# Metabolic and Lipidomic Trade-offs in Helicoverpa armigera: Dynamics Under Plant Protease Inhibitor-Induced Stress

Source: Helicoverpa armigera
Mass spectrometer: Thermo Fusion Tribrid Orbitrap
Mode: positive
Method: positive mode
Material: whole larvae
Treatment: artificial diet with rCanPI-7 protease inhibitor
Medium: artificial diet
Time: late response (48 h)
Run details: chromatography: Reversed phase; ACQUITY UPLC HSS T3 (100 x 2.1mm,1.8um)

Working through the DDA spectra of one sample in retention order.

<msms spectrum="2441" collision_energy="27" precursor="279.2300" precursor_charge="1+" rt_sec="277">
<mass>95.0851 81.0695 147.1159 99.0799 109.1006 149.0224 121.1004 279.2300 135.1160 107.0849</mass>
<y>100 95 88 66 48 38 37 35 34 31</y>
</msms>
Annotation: The ion is C18H31O2+.
Annotated peaks: 81.0695: C6H9+ | 95.0851: C7H11+ | 99.0799: C6H11O+ | 107.0849: C8H11+ | 109.1006: C8H13+ | 121.1004: C9H13+ | 135.1160: C10H15+ | 147.1159: C11H15+ | 279.2300: precursor

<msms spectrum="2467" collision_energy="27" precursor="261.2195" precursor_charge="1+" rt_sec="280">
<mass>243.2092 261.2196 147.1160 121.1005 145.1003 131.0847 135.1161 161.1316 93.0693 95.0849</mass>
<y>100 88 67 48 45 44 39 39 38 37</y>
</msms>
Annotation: Tentative composition C18H29O+.
Annotated peaks: 93.0693: C7H9+ | 95.0849: C7H11+ | 121.1005: C9H13+ | 131.0847: C10H11+ | 135.1161: C10H15+ | 145.1003: C11H13+ | 147.1160: C11H15+ | 161.1316: C12H17+ | 243.2092: C18H27+ loss of H2O | 261.2196: precursor

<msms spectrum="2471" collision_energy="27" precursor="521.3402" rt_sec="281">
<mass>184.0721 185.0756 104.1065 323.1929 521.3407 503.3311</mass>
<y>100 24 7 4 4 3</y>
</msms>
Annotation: Unknown.

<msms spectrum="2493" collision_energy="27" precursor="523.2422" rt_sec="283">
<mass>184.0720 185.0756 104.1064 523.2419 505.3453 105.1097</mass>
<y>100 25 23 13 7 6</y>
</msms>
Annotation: Unassigned.

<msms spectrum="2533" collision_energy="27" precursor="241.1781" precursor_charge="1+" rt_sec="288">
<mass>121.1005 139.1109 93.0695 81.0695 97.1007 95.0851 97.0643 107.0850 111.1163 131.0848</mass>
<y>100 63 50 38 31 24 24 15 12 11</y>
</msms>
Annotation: The ion is C14H25O3+.
Annotated peaks: 81.0695: C6H9+ | 93.0695: C7H9+ | 95.0851: C7H11+ | 97.0643: C6H9O+ | 97.1007: C7H13+ | 107.0850: C8H11+ | 111.1163: C8H15+ | 121.1005: C9H13+ | 131.0848: C10H11+ | 139.1109: C9H15O+

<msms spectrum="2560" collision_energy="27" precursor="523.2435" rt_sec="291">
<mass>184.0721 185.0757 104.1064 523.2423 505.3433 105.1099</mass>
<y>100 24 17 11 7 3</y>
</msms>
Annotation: No confident match or formula.

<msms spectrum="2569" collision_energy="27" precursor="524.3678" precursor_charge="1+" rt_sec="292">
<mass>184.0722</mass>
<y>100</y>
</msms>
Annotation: The ion is C26H55NO7P+. Class: Glycerophospholipids.
Annotated peaks: 184.0722: C5H15NO4P+

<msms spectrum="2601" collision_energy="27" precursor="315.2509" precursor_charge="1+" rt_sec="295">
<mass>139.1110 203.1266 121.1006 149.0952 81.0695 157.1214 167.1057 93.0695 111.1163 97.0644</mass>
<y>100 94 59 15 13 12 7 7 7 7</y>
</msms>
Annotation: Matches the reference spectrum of Dibutyl sebacate. Formula C18H34O4, ion [M+H]+, structure CCCCOC(=O)CCCCCCCCC(=O)OCCCC.
Annotated peaks: 81.0695: C6H9+ | 93.0695: C7H9+ | 97.0644: C6H9O+ | 111.1163: C8H15+ | 121.1006: C9H13+ | 139.1110: C9H15O+ | 149.0952: C10H13O+ | 157.1214: C9H17O2+ (*CCCCC(=O)OCCCC) | 167.1057: C10H15O2+ | 203.1266: C10H19O4+

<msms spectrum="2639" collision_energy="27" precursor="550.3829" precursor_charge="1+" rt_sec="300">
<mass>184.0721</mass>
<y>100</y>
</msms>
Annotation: Lipid LPC 20:1 (C28H56NO7P, [M+H]+); chains and positions are not fixed.
Annotated peaks: 184.0721: C5H15NO4P+

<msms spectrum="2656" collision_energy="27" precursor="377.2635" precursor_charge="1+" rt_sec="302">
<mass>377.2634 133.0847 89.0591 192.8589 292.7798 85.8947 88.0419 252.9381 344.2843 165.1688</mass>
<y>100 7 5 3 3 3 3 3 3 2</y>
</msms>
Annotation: No confident match or formula.

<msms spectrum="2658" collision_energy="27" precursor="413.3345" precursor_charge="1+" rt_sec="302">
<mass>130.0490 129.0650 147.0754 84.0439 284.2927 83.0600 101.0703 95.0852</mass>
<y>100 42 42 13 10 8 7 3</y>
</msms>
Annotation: [M+H]+ of C23H44N2O4; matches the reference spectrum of CCCCCCCCCCCCCCCCCC(=O)NC(CCC(N)=O)C(=O)O. Chain, branch and double-bond positions are not determined.
Annotated peaks: 83.0600: C4H7N2+ | 84.0439: C4H6NO+ | 95.0852: C7H11+ | 101.0703: C4H9N2O+ | 129.0650: C5H9N2O2+ | 130.0490: C5H8NO3+ | 147.0754: C5H11N2O3+ | 284.2927: C18H38NO+

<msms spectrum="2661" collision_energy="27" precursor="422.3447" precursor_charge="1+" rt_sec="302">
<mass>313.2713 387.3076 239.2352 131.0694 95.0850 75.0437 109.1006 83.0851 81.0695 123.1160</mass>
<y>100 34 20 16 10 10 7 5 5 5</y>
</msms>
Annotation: Ion C22H48NO6+, likely [M+NH4]+ of C22H44O6; structure open. Class: Glycerolipids.
Annotated peaks: 75.0437: C3H7O2+ | 81.0695: C6H9+ | 83.0851: C6H11+ | 95.0850: C7H11+ | 109.1006: C8H13+ | 123.1160: C9H15+ | 131.0694: C6H11O3+ | 313.2713: C19H37O3+ | 387.3076: C22H43O5+ loss of H2O + NH3
Chance of each structure for C22H44O6 [M+NH4]+: [3-(2,3-dihydroxypropoxy)-2-hydroxypropyl] hexadecanoate, CCCCCCCCCCCCCCCC(=O)OCC(O)COCC(O)CO, p=0.44 | CC(C)CCCCCCCCCCCCC(=O)OCC(O)COCC(O)CO, p=0.05 | [2-(2,3-dihydroxypropoxy)-3-hydroxypropyl] hexadecanoate, CCCCCCCCCCCCCCCC(=O)OCC(CO)OCC(O)CO, p=0.04 | CCCCCCCCCCCCCCCC(=O)OC(CO)COCC(O)CO (in silico), p=0.03 | none of these, p=0.44

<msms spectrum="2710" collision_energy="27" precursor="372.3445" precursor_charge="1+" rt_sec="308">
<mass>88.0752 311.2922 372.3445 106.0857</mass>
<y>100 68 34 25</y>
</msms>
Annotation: Ion C22H46NO3+, likely [M+H]+ of C22H45NO3; structure open. Class: Fatty Acyls.
Annotated peaks: 88.0752: C4H10NO+ | 106.0857: C4H12NO2+ | 311.2922: C20H39O2+ loss of C2H7NO | 372.3445: precursor
Chance of each structure for C22H45NO3 [M+H]+: 2-(2-hydroxyethylamino)ethyl octadecanoate, CCCCCCCCCCCCCCCCCC(=O)OCCNCCO, p=0.19 | N,N-bis(2-hydroxyethyl)octadecanamide, CCCCCCCCCCCCCCCCCC(=O)N(CCO)CCO, p=0.16 | none of these, p=0.65

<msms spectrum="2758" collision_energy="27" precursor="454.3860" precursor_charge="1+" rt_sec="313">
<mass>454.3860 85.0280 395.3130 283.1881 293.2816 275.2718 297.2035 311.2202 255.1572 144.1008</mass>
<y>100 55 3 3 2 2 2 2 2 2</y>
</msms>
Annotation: The ion is C27H52NO4+. Class: Fatty Acyls.
Annotated peaks: 85.0280: C4H5O2+ | 283.1881: C16H27O4+ | 395.3130: C24H43O4+ loss of C3H9N | 454.3860: precursor

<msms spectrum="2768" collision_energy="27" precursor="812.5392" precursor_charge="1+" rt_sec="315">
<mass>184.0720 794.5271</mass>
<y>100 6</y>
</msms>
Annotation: The ion is C44H79NO10P+. Class: Glycerophospholipids.
Annotated peaks: 184.0720: C5H15NO4P+ | 794.5271: C44H77NO9P+ loss of H2O

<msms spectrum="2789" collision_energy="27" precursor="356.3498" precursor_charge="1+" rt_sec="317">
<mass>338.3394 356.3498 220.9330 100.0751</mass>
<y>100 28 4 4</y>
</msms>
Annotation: Ion C22H46NO2+, likely [M+H]+ of C22H45NO2; structure open.
Annotated peaks: 338.3394: C22H44NO+ loss of H2O | 356.3498: precursor

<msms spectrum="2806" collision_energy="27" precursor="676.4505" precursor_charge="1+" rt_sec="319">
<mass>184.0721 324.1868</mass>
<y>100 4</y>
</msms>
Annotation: The ion is C35H67NO9P+.
Annotated peaks: 184.0721: C5H15NO4P+

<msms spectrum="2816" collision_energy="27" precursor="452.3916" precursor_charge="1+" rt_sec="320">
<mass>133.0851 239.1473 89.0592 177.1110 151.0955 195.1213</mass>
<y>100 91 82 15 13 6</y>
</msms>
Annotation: Ion C24H54NO6+, likely [M+NH4]+ of C24H50O6; structure open. Class: Organooxygen compounds.
Annotated peaks: 151.0955: C6H15O4+ | 195.1213: C8H19O5+ | 239.1473: C10H23O6+
Chance of each structure for C24H50O6 [M+NH4]+: CCCCCCCCCCCCCCOCCOCCOCCOCCOCCO, p=0.30 | CCCCCCCCCCCCC(C)OCCOCCOCCOCCOCCO (in silico), p=0.06 | CCCCCCCCCCCC(CC)OCCOCCOCCOCCOCCO (in silico), p=0.03 | none of these, p=0.61

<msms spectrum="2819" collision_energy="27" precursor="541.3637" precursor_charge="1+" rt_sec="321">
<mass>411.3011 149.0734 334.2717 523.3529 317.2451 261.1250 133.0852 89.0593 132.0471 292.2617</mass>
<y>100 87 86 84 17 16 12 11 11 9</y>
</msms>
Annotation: Ion C29H53N2O5S+, likely [M+H]+ of C29H52N2O5S; structure open. Class: Fatty Acyls.
Annotated peaks: 132.0471: C5H10NOS+ | 149.0734: C5H13N2OS+ | 292.2617: C19H34NO+ | 317.2451: C21H33O2+ | 334.2717: C21H36NO2+ | 523.3529: C29H51N2O4S+ loss of H2O
Chance of each structure for C29H52N2O5S [M+H]+: CCCCCC=CCC=CCCCCCCCC(=O)SCCNC(=O)CCNC(=O)C(O)C(C)(C)CO (in silico), p=0.20 | none of these, p=0.80

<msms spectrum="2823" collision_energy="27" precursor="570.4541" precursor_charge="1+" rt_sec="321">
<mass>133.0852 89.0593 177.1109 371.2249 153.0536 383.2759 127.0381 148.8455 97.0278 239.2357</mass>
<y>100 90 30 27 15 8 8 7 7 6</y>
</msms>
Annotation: Ion C29H64NO9+, likely [M+NH4]+ of C29H60O9; structure open. Class: Organooxygen compounds.
Annotated peaks: 89.0593: C4H9O2+ | 97.0278: C5H5O2+ | 127.0381: C6H7O3+ | 133.0852: C6H13O3+ | 153.0536: C8H9O3+ | 177.1109: C8H17O4+ | 239.2357: C16H31O+ | 371.2249: C16H35O9+
Chance of each structure for C29H60O9 [M+NH4]+: CCCCCCCCCCCC(C)OCCOCCOCCOCCOCCOCCOCCOCCO, p=0.26 | CCCCCCCCCCCCCOCCOCCOCCOCCOCCOCCOCCOCCO, p=0.14 | CCCCCCCCCCC(CC)OCCOCCOCCOCCOCCOCCOCCOCCO (in silico), p=0.04 | CCCCCCC(CCCCCC)OCCOCCOCCOCCOCCOCCOCCOCCO (in silico), p=0.03 | none of these, p=0.53

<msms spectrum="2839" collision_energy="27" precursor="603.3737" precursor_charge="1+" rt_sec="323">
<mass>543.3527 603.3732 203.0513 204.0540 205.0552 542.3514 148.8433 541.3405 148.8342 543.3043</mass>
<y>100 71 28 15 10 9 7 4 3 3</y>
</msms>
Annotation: No confident match or formula.

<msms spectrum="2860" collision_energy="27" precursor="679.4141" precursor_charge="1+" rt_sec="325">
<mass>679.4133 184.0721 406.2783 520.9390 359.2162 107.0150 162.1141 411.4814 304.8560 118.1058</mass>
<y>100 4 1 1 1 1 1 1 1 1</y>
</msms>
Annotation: Not annotated.

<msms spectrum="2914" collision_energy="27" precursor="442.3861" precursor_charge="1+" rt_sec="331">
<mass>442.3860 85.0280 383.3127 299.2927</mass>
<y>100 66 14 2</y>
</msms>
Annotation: The ion is C26H52NO4+. Class: Fatty Acyls.
Annotated peaks: 85.0280: C4H5O2+ | 383.3127: C23H43O4+ loss of C3H9N | 442.3860: precursor

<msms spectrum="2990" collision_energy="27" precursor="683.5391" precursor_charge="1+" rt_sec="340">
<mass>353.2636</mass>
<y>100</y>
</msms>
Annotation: The ion is C38H76NaO8+.

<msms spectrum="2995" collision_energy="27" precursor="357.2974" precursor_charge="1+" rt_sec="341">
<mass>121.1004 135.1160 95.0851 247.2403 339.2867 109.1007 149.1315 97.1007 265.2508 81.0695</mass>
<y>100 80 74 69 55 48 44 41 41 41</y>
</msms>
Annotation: [M+H]+ of MG 18:1, C21H40O4; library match, given at the level the spectrum supports.
Annotated peaks: 81.0695: C6H9+ | 95.0851: C7H11+ | 97.1007: C7H13+ | 109.1007: C8H13+ | 121.1004: C9H13+ | 135.1160: C10H15+ | 149.1315: C11H17+ | 247.2403: C18H31+ | 265.2508: C18H33O+ loss of C3H8O3 | 339.2867: C21H39O3+ loss of H2O

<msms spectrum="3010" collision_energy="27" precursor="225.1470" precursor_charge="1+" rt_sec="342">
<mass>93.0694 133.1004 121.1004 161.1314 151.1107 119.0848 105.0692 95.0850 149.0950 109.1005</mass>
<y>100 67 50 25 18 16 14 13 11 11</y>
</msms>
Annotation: Ion C13H21O3+, likely [M+H]+ of C13H20O3; structure open.
Annotated peaks: 93.0694: C7H9+ | 95.0850: C7H11+ | 105.0692: C8H9+ | 109.1005: C8H13+ | 119.0848: C9H11+ | 121.1004: C9H13+ | 133.1004: C10H13+ loss of C3H8O3 | 149.0950: C10H13O+ loss of C3H8O2 | 151.1107: C10H15O+ loss of C3H6O2 | 161.1314: C12H17+ loss of CH2O2 + H2O

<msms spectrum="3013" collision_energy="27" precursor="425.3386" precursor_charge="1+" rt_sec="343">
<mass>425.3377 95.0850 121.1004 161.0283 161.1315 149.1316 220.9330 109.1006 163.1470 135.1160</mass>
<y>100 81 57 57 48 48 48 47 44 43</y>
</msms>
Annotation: The ion is C29H45O2+.
Annotated peaks: 95.0850: C7H11+ | 109.1006: C8H13+ | 121.1004: C9H13+ | 135.1160: C10H15+ | 149.1316: C11H17+ | 161.1315: C12H17+ | 163.1470: C12H19+ | 425.3377: precursor

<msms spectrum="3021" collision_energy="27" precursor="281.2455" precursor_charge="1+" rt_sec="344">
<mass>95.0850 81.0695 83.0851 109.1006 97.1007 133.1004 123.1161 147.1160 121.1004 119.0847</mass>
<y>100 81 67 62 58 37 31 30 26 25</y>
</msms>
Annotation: The ion is C18H33O2+. Class: Fatty Acyls.
Annotated peaks: 81.0695: C6H9+ | 83.0851: C6H11+ | 95.0850: C7H11+ | 97.1007: C7H13+ | 109.1006: C8H13+ | 119.0847: C9H11+ | 121.1004: C9H13+ | 123.1161: C9H15+ | 133.1004: C10H13+ | 147.1160: C11H15+

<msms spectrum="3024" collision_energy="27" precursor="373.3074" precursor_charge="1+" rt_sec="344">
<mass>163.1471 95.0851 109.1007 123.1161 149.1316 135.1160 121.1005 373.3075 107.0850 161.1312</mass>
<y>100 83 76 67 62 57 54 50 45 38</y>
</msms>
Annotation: The ion is C25H41O2+.
Annotated peaks: 95.0851: C7H11+ | 107.0850: C8H11+ | 109.1007: C8H13+ | 121.1005: C9H13+ | 123.1161: C9H15+ | 135.1160: C10H15+ | 149.1316: C11H17+ | 161.1312: C12H17+ | 163.1471: C12H19+ | 373.3075: precursor

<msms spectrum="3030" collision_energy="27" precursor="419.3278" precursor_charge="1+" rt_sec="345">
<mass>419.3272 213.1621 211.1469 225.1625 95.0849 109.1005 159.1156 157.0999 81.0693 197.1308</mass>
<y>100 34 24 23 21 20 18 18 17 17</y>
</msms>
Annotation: The ion is C30H43O+.
Annotated peaks: 81.0693: C6H9+ | 95.0849: C7H11+ | 109.1005: C8H13+ | 157.0999: C12H13+ | 159.1156: C12H15+ | 197.1308: C15H17+ | 211.1469: C16H19+ | 213.1621: C16H21+ | 225.1625: C17H21+ | 419.3272: precursor

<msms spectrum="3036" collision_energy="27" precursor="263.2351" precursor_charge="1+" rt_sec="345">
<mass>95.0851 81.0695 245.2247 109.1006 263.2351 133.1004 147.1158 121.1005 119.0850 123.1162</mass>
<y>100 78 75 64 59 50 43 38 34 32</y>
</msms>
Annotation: The ion is C18H31O+. Class: Fatty Acyls.
Annotated peaks: 81.0695: C6H9+ | 95.0851: C7H11+ | 109.1006: C8H13+ | 119.0850: C9H11+ | 121.1005: C9H13+ | 123.1162: C9H15+ | 133.1004: C10H13+ | 147.1158: C11H15+ | 245.2247: C18H29+ loss of H2O | 263.2351: precursor

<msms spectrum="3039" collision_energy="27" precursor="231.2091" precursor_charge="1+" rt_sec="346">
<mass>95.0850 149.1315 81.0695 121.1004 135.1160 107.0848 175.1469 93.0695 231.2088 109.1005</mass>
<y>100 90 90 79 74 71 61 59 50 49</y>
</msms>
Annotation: The ion is C17H27+.
Annotated peaks: 81.0695: C6H9+ | 93.0695: C7H9+ | 95.0850: C7H11+ | 107.0848: C8H11+ | 109.1005: C8H13+ | 121.1004: C9H13+ | 135.1160: C10H15+ loss of C7H12 | 149.1315: C11H17+ loss of C6H10 | 175.1469: C13H19+ loss of C4H8 | 231.2088: precursor

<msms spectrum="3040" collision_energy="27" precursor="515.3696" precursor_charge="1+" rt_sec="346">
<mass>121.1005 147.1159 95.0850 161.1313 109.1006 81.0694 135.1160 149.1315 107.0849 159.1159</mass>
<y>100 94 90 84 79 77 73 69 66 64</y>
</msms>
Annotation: Ion C32H51O5+, likely [M+H]+ of C32H50O5; structure open. Class: Prenol lipids.
Annotated peaks: 81.0694: C6H9+ | 95.0850: C7H11+ | 107.0849: C8H11+ | 109.1006: C8H13+ | 121.1005: C9H13+ | 135.1160: C10H15+ | 147.1159: C11H15+ | 149.1315: C11H17+ | 159.1159: C12H15+ | 161.1313: C12H17+

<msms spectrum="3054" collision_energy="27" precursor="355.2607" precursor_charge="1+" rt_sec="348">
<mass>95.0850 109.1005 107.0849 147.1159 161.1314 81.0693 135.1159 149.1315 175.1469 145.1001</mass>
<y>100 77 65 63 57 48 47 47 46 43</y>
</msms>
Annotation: The ion is C24H35O2+.
Annotated peaks: 81.0693: C6H9+ | 95.0850: C7H11+ | 107.0849: C8H11+ | 109.1005: C8H13+ | 135.1159: C10H15+ | 145.1001: C11H13+ | 147.1159: C11H15+ | 149.1315: C11H17+ | 161.1314: C12H17+ | 175.1469: C13H19+

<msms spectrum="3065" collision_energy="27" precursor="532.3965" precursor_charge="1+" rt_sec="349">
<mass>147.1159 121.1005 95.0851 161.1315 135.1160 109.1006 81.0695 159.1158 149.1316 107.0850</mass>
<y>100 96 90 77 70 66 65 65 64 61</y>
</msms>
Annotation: Ion C32H54NO5+, likely [M+NH4]+ of C32H50O5; structure open.
Annotated peaks: 81.0695: C6H9+ | 95.0851: C7H11+ | 107.0850: C8H11+ | 109.1006: C8H13+ | 121.1005: C9H13+ | 135.1160: C10H15+ | 147.1159: C11H15+ | 149.1316: C11H17+ | 159.1158: C12H15+ | 161.1315: C12H17+

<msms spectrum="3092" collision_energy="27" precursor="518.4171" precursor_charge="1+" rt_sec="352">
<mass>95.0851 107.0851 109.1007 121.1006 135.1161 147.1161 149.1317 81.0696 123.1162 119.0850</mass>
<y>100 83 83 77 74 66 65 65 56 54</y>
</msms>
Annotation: Ion C32H56NO4+, likely [M+NH4]+ of C32H52O4; structure open. Class: Prenol lipids.
Annotated peaks: 81.0696: C6H9+ | 95.0851: C7H11+ | 107.0851: C8H11+ | 109.1007: C8H13+ | 119.0850: C9H11+ | 121.1006: C9H13+ | 123.1162: C9H15+ | 135.1161: C10H15+ | 147.1161: C11H15+ | 149.1317: C11H17+

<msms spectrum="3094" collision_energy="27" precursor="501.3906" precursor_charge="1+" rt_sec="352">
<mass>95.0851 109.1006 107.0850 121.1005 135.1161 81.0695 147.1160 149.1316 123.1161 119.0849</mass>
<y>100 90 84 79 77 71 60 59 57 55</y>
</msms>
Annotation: The ion is C32H53O4+.
Annotated peaks: 81.0695: C6H9+ | 95.0851: C7H11+ | 107.0850: C8H11+ | 109.1006: C8H13+ | 119.0849: C9H11+ | 121.1005: C9H13+ | 123.1161: C9H15+ | 135.1161: C10H15+ | 147.1160: C11H15+ | 149.1316: C11H17+

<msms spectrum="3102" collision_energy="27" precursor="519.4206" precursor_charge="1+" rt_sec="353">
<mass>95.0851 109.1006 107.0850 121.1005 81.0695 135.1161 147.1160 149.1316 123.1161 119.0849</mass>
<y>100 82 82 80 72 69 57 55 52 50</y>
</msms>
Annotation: Level 4: C36H54O2 | [M+H]+.
Annotated peaks: 81.0695: C6H9+ | 95.0851: C7H11+ | 107.0850: C8H11+ | 109.1006: C8H13+ | 119.0849: C9H11+ | 121.1005: C9H13+ | 123.1161: C9H15+ | 135.1161: C10H15+ | 147.1160: C11H15+ | 149.1316: C11H17+
